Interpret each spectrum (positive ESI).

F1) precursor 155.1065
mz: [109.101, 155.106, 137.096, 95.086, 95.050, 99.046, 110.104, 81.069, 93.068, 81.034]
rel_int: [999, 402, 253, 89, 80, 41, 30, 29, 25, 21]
label: ["C8H13+ (loss of CH2O2)", "C9H15O2+ precursor", "C9H13O+ (loss of H2O)", "C7H11+ (loss of C2H4O2)", "C6H7O+ (loss of C3H8O)", null, null, null, null, null]
Interpretation: C9H15O2+; most likely C9H14O2 as [M+H]+. No structure assigned. (p = 0.98). Elutes at 250 s.
Ranked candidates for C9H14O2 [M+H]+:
  2-nonen-4-olide, CCCCCC1C=CC(=O)O1, p=0.43
  2-butan-2-yl-2,3-dihydropyran-6-one, CCC(C)C1CC=CC(=O)O1, p=0.05
  2-butyl-3-methyl-2H-furan-5-one, CCCCC1OC(=O)C=C1C, p=0.03
  something else, p=0.49

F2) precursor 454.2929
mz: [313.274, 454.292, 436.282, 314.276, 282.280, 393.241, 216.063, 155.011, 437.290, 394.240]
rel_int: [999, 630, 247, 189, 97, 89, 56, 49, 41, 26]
label: ["C19H37O3+", "C21H45NO7P+ precursor", "C21H43NO6P+ (loss of H2O)", null, null, null, "C5H15NO6P+", null, null, null]
Interpretation: lysophosphatidylethanolamine; LPE 16:0; C21H44NO7P; [M+H]+. Elutes at 341 s.

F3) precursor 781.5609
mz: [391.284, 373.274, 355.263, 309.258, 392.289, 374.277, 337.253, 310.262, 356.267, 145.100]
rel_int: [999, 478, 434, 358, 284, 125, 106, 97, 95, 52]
label: ["C24H39O4+", "C24H37O3+", "C24H35O2+", "C23H33+", null, null, "C24H33O+", null, null, "C11H13+"]
Interpretation: The ion is C48H77O8+. Likely class: Steroids and steroid derivatives. (p = 1.00). Elutes at 296 s.

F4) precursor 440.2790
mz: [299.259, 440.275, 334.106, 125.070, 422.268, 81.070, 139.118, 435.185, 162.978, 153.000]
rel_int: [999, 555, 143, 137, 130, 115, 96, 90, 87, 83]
label: ["C18H35O3+", "C20H43NO7P+ precursor", null, null, null, "C6H9+", null, null, "C4H4O5P+", null]
Interpretation: Level 3: LPE 15:0 | C20H42NO7P | [M+H]+. Elutes at 322 s.

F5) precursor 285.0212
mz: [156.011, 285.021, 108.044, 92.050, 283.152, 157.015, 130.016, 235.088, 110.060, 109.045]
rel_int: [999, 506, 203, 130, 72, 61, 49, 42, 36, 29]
label: ["C6H6NO2S+", "C10H10ClN4O2S+ precursor", "C6H6NO+", "C6H6N+", null, null, "C4H5ClN3+", null, "C6H8NO+", null]
Interpretation: Level 2: Sulfachloropyridazine | C10H9ClN4O2S | [M+H]+ | Nc1ccc(S(=O)(=O)Nc2ccc(Cl)nn2)cc1 Could also be Sulfaclozine (Nc1ccc(S(=O)(=O)Nc2cncc(Cl)n2)cc1). Belongs to Benzenoids > Benzene and substituted derivatives. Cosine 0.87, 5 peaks. Elutes at 153 s.

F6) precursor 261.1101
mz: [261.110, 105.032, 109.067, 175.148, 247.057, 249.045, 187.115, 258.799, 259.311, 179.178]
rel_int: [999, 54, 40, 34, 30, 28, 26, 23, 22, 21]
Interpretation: Unassigned. Elutes at 329 s.

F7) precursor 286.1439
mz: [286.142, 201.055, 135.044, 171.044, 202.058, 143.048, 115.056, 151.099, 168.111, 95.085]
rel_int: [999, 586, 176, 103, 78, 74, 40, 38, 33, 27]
label: ["C17H20NO3+ precursor", "C12H9O3+ (loss of C5H11N)", "C8H7O2+", "C11H7O2+", null, "C10H7O+", null, null, null, "C7H11+"]
Interpretation: The ion is C17H20NO3+. Likely class: Benzodioxoles. (p = 1.00). Elutes at 289 s.

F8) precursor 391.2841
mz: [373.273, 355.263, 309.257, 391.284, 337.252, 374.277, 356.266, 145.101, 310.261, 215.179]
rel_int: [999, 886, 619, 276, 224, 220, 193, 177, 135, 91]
label: ["C24H37O3+ (loss of H2O)", "C24H35O2+ (loss of 2 H2O)", "C23H33+ (loss of CH6O4)", "C24H39O4+ precursor", "C24H33O+ (loss of 3 H2O)", null, null, "C11H13+", null, "C16H23+"]
Interpretation: Putatively 12-Ketolithocholic acid (C24H38O4, [M+H]+): CC(CCC(=O)O)C1CCC2C3CCC4CC(O)CCC4(C)C3CC(=O)C12C. (Lipids and lipid-like molecules / Steroids and steroid derivatives). Elutes at 296 s.

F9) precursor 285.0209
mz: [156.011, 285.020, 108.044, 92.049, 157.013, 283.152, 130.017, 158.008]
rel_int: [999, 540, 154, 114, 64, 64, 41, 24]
label: ["C6H6NO2S+", "C10H10ClN4O2S+ precursor", "C6H6NO+", "C6H6N+", null, null, "C4H5ClN3+", null]
Interpretation: Sulfachloropyridazine, Nc1ccc(S(=O)(=O)Nc2ccc(Cl)nn2)cc1; C10H9ClN4O2S, [M+H]+. No standard was run. Likely class: Benzene and substituted derivatives. (p = 0.91). Elutes at 153 s.
Ranked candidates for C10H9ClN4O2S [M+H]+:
  Sulfachloropyridazine, Nc1ccc(S(=O)(=O)Nc2ccc(Cl)nn2)cc1, p=0.91
  Sulfaclozine, Nc1ccc(S(=O)(=O)Nc2cncc(Cl)n2)cc1, p=0.04
  something else, p=0.05

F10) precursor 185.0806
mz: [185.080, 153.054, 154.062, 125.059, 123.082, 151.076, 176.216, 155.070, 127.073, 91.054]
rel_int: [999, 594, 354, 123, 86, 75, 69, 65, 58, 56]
label: ["C9H13O4+ precursor", "C8H9O3+ (loss of CH4O)", "C8H10O3+•", "C7H9O2+ (loss of C2H4O2)", null, null, null, "C8H11O3+ (loss of CH2O)", null, "C7H7+ (loss of C2H6O4)"]
Interpretation: The ion is C9H13O4+. Likely class: Phenols. Possibly formed in the source. (p = 1.00). Elutes at 122 s.

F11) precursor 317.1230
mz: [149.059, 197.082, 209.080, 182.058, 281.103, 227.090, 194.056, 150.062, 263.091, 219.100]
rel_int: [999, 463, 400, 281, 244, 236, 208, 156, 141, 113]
label: ["C9H9O2+", null, "C11H13O4+", "C9H10O4+•", "C14H17O6+ (loss of 2 H2O)", "C11H15O5+ (loss of C3H6O3)", "C10H10O4+•", null, "C14H15O5+ (loss of 3 H2O)", "C13H15O3+ (loss of CH6O5)"]
Interpretation: The ion is C14H21O8+. Possibly formed in the source. (p = 0.98). Elutes at 124 s.

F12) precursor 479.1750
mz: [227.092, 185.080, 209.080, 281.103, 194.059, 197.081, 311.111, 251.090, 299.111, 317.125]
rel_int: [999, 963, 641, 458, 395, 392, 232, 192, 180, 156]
label: ["C11H15O5+", "C9H13O4+", "C11H13O4+", "C14H17O6+", null, "C10H13O4+", "C15H19O7+", "C13H15O5+", "C14H19O7+", null]
Interpretation: Tentative: Kelampayoside A (C20H30O13, [M+H]+), COc1cc(OC2OC(COC3OCC(O)(CO)C3O)C(O)C(O)C2O)cc(OC)c1OC, or a close isomer. Ambiguous: 2-[(3,4,5-trihydroxyoxan-2-yl)oxymethyl]-6-(3,4,5-trimethoxyphenoxy)oxane-3,4,5-triol (COc1cc(OC2OC(COC3OCC(O)C(O)C3O)C(O)C(O)C2O)cc(OC)c1OC) fits too. Belongs to Organic oxygen compounds / Organooxygen compounds. Elutes at 123 s.

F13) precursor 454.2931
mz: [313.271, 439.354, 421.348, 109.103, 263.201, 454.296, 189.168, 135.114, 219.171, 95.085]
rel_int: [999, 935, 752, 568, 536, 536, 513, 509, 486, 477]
label: [null, null, null, null, null, "C21H45NO7P+ precursor", null, null, null, "C7H11+"]
Interpretation: [M+H]+ of LPE 16:0, C21H44NO7P (rule-based lipid annotation). Elutes at 339 s.

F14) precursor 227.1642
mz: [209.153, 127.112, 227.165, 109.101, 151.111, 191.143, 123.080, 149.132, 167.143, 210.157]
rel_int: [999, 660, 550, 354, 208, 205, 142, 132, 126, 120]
label: ["C13H21O2+ (loss of H2O)", "C8H15O+", "C13H23O3+ precursor", "C8H13+", "C10H15O+ (loss of C3H8O2)", "C13H19O+ (loss of 2 H2O)", "C8H11O+", "C11H17+ (loss of C2H6O3)", "C11H19O+ (loss of C2H4O2)", null]
Interpretation: C13H23O3+; most likely C13H22O3 as [M+H]+. No structure assigned. (p = 0.88). Elutes at 169 s.
Ranked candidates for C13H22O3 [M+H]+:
  6,6-dimethyl-2,5,10-undecanetrione, CC(=O)CCCC(C)(C)C(=O)CCC(C)=O, p=0.19
  something else, p=0.81

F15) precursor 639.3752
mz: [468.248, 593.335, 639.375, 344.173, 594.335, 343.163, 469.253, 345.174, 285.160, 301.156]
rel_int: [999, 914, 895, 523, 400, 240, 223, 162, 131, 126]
label: ["C26H34N3O5+", null, "C35H51N4O7+ precursor", "C19H24N2O4+•", null, "C16H25NO7+•", null, null, "C17H21N2O2+", "C20H19N3+•"]
Interpretation: C35H51N4O7+; most likely C35H50N4O7 as [M+H]+. No structure assigned. Likely class: Tetrapyrroles and derivatives. (p = 0.91). Elutes at 218 s.

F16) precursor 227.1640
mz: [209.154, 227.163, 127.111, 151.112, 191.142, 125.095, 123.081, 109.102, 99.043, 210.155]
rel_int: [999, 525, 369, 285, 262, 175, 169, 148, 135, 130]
label: ["C13H21O2+ (loss of H2O)", "C13H23O3+ precursor", "C8H15O+", "C10H15O+ (loss of C3H8O2)", "C13H19O+ (loss of 2 H2O)", "C8H13O+", "C8H11O+", "C8H13+", "C5H7O2+", null]
Interpretation: C13H23O3+; most likely C13H22O3 as [M+H]+. No structure assigned. (p = 0.96). Elutes at 170 s.

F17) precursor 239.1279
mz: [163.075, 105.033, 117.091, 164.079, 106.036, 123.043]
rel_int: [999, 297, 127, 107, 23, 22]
label: ["C10H11O2+ (loss of C3H8O2)", "C7H5O+", "C6H13O2+", null, null, null]
Interpretation: C13H19O4+; most likely C13H18O4 as [M+H]+. No structure assigned. Likely class: Benzene and substituted derivatives. (p = 1.00). Elutes at 237 s.
Ranked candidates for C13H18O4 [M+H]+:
  1-(2-hydroxypropoxy)propan-2-yl benzoate, CC(O)COCC(C)OC(=O)c1ccccc1, p=0.30
  3-(3-hydroxypropoxy)propyl benzoate, O=C(OCCCOCCCO)c1ccccc1, p=0.12
  2-(2-hydroxypropoxy)propyl benzoate, CC(O)COC(C)COC(=O)c1ccccc1, p=0.06
  1-(1-hydroxypropan-2-yloxy)propan-2-yl benzoate, CC(CO)OCC(C)OC(=O)c1ccccc1, p=0.06
  2-(1-hydroxypropan-2-yloxy)propyl benzoate, CC(CO)OC(C)COC(=O)c1ccccc1, p=0.03
  something else, p=0.43

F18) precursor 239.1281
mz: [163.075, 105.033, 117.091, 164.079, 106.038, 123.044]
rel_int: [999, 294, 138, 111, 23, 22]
label: ["C10H11O2+ (loss of C3H8O2)", "C7H5O+", "C6H13O2+", null, null, null]
Interpretation: C13H19O4+; most likely C13H18O4 as [M+H]+. No structure assigned. Likely class: Benzene and substituted derivatives. (p = 1.00). Elutes at 238 s.
Ranked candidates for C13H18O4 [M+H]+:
  1-(2-hydroxypropoxy)propan-2-yl benzoate, CC(O)COCC(C)OC(=O)c1ccccc1, p=0.30
  3-(3-hydroxypropoxy)propyl benzoate, O=C(OCCCOCCCO)c1ccccc1, p=0.12
  2-(2-hydroxypropoxy)propyl benzoate, CC(O)COC(C)COC(=O)c1ccccc1, p=0.06
  1-(1-hydroxypropan-2-yloxy)propan-2-yl benzoate, CC(CO)OCC(C)OC(=O)c1ccccc1, p=0.06
  2-(1-hydroxypropan-2-yloxy)propyl benzoate, CC(CO)OC(C)COC(=O)c1ccccc1, p=0.03
  something else, p=0.43

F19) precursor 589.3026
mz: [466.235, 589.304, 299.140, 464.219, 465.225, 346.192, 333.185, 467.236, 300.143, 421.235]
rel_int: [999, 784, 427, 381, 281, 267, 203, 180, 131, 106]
label: [null, "C33H41N4O6+ precursor", "C17H19N2O3+", null, "C28H33O6+", "C22H24N3O+", "C23H25O2+", null, null, null]
Interpretation: C33H41N4O6+; most likely C33H40N4O6 as [M+H]+. No structure assigned. Likely class: Tetrapyrroles and derivatives. (p = 0.95). Elutes at 238 s.

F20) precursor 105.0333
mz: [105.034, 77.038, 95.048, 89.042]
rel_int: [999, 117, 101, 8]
label: ["C7H5O+ precursor", "C6H5+ (loss of CO)", null, null]
Interpretation: The ion is C7H5O+. Possibly formed in the source. (p = 0.97). Elutes at 189 s.

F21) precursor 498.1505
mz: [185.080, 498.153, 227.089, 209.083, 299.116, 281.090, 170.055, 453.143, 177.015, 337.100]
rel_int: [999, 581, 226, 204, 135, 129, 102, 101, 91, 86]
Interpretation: No annotation. Elutes at 124 s.

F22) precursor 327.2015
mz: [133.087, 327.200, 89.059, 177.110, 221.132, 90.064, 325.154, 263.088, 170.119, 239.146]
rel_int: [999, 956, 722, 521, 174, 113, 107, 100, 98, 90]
label: ["C6H13O3+", "C14H31O8+ precursor", "C4H9O2+", null, null, null, null, null, null, null]
Interpretation: heptaethylene glycol, OCCOCCOCCOCCOCCOCCOCCO; C14H30O8, [M+H]+. No standard was run. Likely class: Organooxygen compounds. (p = 0.98). Elutes at 127 s.
Ranked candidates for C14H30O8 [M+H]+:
  heptaethylene glycol, OCCOCCOCCOCCOCCOCCOCCO, p=0.98
  something else, p=0.02

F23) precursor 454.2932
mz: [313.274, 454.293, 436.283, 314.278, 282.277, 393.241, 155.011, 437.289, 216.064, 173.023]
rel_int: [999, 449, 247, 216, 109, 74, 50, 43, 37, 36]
label: ["C19H37O3+", "C21H45NO7P+ precursor", "C21H43NO6P+ (loss of H2O)", null, null, "C19H38O6P+ (loss of C2H7NO)", null, null, null, null]
Interpretation: lysophosphatidylethanolamine; LPE 16:0; C21H44NO7P; [M+H]+. Elutes at 340 s.

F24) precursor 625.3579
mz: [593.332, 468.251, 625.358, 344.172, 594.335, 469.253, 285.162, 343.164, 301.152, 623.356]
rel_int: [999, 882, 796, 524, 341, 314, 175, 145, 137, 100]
label: ["C33H45N4O6+ (loss of CH4O)", "C31H34NO3+", "C34H49N4O7+ precursor", "C19H24N2O4+•", null, null, "C22H21+", "C19H23N2O4+", "C14H23NO6+•", null]
Interpretation: C34H49N4O7+; most likely C34H48N4O7 as [M+H]+. No structure assigned. Likely class: Tetrapyrroles and derivatives. (p = 0.90). Elutes at 209 s.

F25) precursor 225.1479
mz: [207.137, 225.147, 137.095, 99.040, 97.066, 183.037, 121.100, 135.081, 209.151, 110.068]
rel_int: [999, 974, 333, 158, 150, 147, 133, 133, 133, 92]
label: ["C13H19O2+ (loss of H2O)", "C13H21O3+ precursor", "C9H13O+ (loss of C4H8O2)", null, null, null, null, null, null, null]
Interpretation: The ion is C13H21O3+. (p = 0.96). Elutes at 181 s.

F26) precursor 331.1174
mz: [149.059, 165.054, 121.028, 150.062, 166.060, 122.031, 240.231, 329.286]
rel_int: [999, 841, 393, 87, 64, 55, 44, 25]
label: ["C9H9O2+", "C9H9O3+", "C7H5O2+", null, null, null, null, null]
Interpretation: C18H19O6+; most likely C18H18O6 as [M+H]+. No structure assigned. Likely class: Benzene and substituted derivatives. (p = 0.96). Elutes at 267 s.
Ranked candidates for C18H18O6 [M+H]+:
  O=C(OCCOCCOC(=O)c1ccc(O)cc1)c1ccccc1 (in silico), p=0.15
  O=C(OCCOCCOC(=O)c1ccccc1O)c1ccccc1 (in silico), p=0.03
  something else, p=0.82

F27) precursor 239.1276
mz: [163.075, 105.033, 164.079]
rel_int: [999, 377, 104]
label: ["C10H11O2+ (loss of C3H8O2)", "C7H5O+", null]
Interpretation: C13H19O4+; most likely C13H18O4 as [M+H]+. No structure assigned. Likely class: Benzene and substituted derivatives. (p = 1.00). Elutes at 229 s.
Ranked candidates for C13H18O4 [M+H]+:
  1-(2-hydroxypropoxy)propan-2-yl benzoate, CC(O)COCC(C)OC(=O)c1ccccc1, p=0.30
  3-(3-hydroxypropoxy)propyl benzoate, O=C(OCCCOCCCO)c1ccccc1, p=0.12
  2-(2-hydroxypropoxy)propyl benzoate, CC(O)COC(C)COC(=O)c1ccccc1, p=0.06
  1-(1-hydroxypropan-2-yloxy)propan-2-yl benzoate, CC(CO)OCC(C)OC(=O)c1ccccc1, p=0.06
  2-(1-hydroxypropan-2-yloxy)propyl benzoate, CC(CO)OC(C)COC(=O)c1ccccc1, p=0.03
  something else, p=0.43

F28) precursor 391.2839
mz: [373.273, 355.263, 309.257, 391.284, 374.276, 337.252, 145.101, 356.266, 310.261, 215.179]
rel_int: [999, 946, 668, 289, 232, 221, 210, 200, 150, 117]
label: ["C24H37O3+ (loss of H2O)", "C24H35O2+ (loss of 2 H2O)", "C23H33+ (loss of CH6O4)", "C24H39O4+ precursor", null, "C24H33O+ (loss of 3 H2O)", "C11H13+", null, null, "C16H23+"]
Interpretation: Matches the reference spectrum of 12-Ketolithocholic acid. Formula C24H38O4, ion [M+H]+, structure CC(CCC(=O)O)C1CCC2C3CCC4CC(O)CCC4(C)C3CC(=O)C12C. (Lipids and lipid-like molecules / Steroids and steroid derivatives). Elutes at 295 s.

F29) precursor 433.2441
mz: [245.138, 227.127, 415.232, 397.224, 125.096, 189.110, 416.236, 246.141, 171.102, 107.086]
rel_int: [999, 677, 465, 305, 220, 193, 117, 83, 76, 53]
label: ["C12H21O5+", "C12H19O4+", "C21H35O8+ (loss of H2O)", null, "C8H13O+", null, null, null, "C9H15O3+", "C8H11+"]
Interpretation: Tentative composition C21H37O9+. Elutes at 248 s.

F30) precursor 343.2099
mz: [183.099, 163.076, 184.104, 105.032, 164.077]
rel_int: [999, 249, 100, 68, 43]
label: ["C8H16NaO3+", "C10H11O2+", null, null, null]
Interpretation: The ion is C16H32NaO6+. (p = 0.99). Elutes at 60 s.

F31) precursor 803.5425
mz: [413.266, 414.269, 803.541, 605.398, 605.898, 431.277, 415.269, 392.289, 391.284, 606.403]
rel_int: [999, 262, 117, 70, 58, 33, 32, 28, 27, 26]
label: ["C24H38NaO4+", null, "C48H76NaO8+ precursor", null, null, null, null, null, null, null]
Interpretation: The ion is C48H76NaO8+. Likely class: Steroids and steroid derivatives. (p = 1.00). Elutes at 296 s.

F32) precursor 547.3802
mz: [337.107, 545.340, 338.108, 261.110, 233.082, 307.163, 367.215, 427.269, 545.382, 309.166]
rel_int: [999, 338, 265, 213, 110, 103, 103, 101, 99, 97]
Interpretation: No confident match or formula. Elutes at 290 s.

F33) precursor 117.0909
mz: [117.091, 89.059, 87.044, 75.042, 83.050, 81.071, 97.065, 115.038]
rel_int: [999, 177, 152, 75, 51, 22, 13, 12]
label: ["C6H13O2+ precursor", "C4H9O2+ (loss of C2H4)", "C4H7O2+ (loss of C2H6)", null, "C5H7O+ (loss of CH6O)", null, null, null]
Interpretation: C6H13O2+; most likely C6H12O2 as [M+H]+. No structure assigned. Likely class: Fatty Acyls. (p = 0.98). Elutes at 196 s.
Ranked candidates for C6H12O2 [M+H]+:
  hexanoate, CCCCCC(=O)O, p=0.37
  4-Methylvaleric acid, CC(C)CCC(=O)O, p=0.07
  2-Methylvaleric Acid, CCCC(C)C(=O)O, p=0.04
  2,2-dimethylbutyric acid, CCC(C)(C)C(=O)O, p=0.03
  2-ethylbutyric acid, CCC(CC)C(=O)O, p=0.03
  something else, p=0.46

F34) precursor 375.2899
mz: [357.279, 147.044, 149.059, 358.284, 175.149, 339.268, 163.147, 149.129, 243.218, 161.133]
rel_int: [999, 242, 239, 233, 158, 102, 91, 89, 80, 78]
label: ["C24H37O2+ (loss of H2O)", "C9H7O2+", "C9H9O2+", null, null, "C24H35O+ (loss of 2 H2O)", "C12H19+", null, null, "C12H17+"]
Interpretation: The ion is C24H39O3+. Likely class: Steroids and steroid derivatives. (p = 1.00). Elutes at 292 s.

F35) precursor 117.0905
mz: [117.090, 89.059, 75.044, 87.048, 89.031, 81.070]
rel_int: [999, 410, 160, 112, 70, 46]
label: ["C6H13O2+ precursor", "C4H9O2+ (loss of C2H4)", "C3H7O2+ (loss of C3H6)", null, null, "C6H9+ (loss of 2 H2O)"]
Interpretation: C6H13O2+; most likely C6H12O2 as [M+H]+. No structure assigned. Likely class: Fatty Acyls. (p = 0.98). Elutes at 198 s.
Ranked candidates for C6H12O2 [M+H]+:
  hexanoate, CCCCCC(=O)O, p=0.37
  4-Methylvaleric acid, CC(C)CCC(=O)O, p=0.07
  2-Methylvaleric Acid, CCCC(C)C(=O)O, p=0.04
  2,2-dimethylbutyric acid, CCC(C)(C)C(=O)O, p=0.03
  2-ethylbutyric acid, CCC(CC)C(=O)O, p=0.03
  something else, p=0.46

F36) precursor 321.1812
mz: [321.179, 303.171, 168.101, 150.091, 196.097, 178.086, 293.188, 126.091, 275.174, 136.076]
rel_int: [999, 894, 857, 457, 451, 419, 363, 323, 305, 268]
label: ["C17H25N2O4+ precursor", "C17H23N2O3+ (loss of H2O)", "C9H14NO2+", "C9H12NO+", "C10H14NO3+", "C10H12NO2+", null, "C7H12NO+", "C16H23N2O2+ (loss of CH2O2)", "C8H10NO+"]
Interpretation: C17H25N2O4+; most likely C17H24N2O4 as [M+H]+. No structure assigned. (p = 0.90). Elutes at 200 s.

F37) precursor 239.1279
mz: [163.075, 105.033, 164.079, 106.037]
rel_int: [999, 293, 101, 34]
label: ["C10H11O2+ (loss of C3H8O2)", "C7H5O+", null, null]
Interpretation: C13H19O4+; most likely C13H18O4 as [M+H]+. No structure assigned. Likely class: Benzene and substituted derivatives. (p = 1.00). Elutes at 228 s.
Ranked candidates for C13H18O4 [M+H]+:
  1-(2-hydroxypropoxy)propan-2-yl benzoate, CC(O)COCC(C)OC(=O)c1ccccc1, p=0.30
  3-(3-hydroxypropoxy)propyl benzoate, O=C(OCCCOCCCO)c1ccccc1, p=0.12
  2-(2-hydroxypropoxy)propyl benzoate, CC(O)COC(C)COC(=O)c1ccccc1, p=0.06
  1-(1-hydroxypropan-2-yloxy)propan-2-yl benzoate, CC(CO)OCC(C)OC(=O)c1ccccc1, p=0.06
  2-(1-hydroxypropan-2-yloxy)propyl benzoate, CC(CO)OC(C)COC(=O)c1ccccc1, p=0.03
  something else, p=0.43

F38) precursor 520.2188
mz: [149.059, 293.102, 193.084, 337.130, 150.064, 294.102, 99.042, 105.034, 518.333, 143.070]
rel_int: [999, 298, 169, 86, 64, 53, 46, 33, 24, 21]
label: ["C9H9O2+", "C15H17O6+", null, null, null, null, null, null, null, null]
Interpretation: C26H34NO10+; most likely C26H30O10 as [M+NH4]+. No structure assigned. Likely class: Benzene and substituted derivatives. (p = 0.93). Elutes at 325 s.
Ranked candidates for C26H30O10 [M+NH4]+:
  O=C(CCC(=O)OCCOCCOC(=O)c1ccccc1)OCCOCCOC(=O)c1ccccc1 (in silico), p=0.23
  something else, p=0.77

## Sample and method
Organism: Homo sapiens
Instrument: maXis
Material: feces
Study: Danone fermentation study
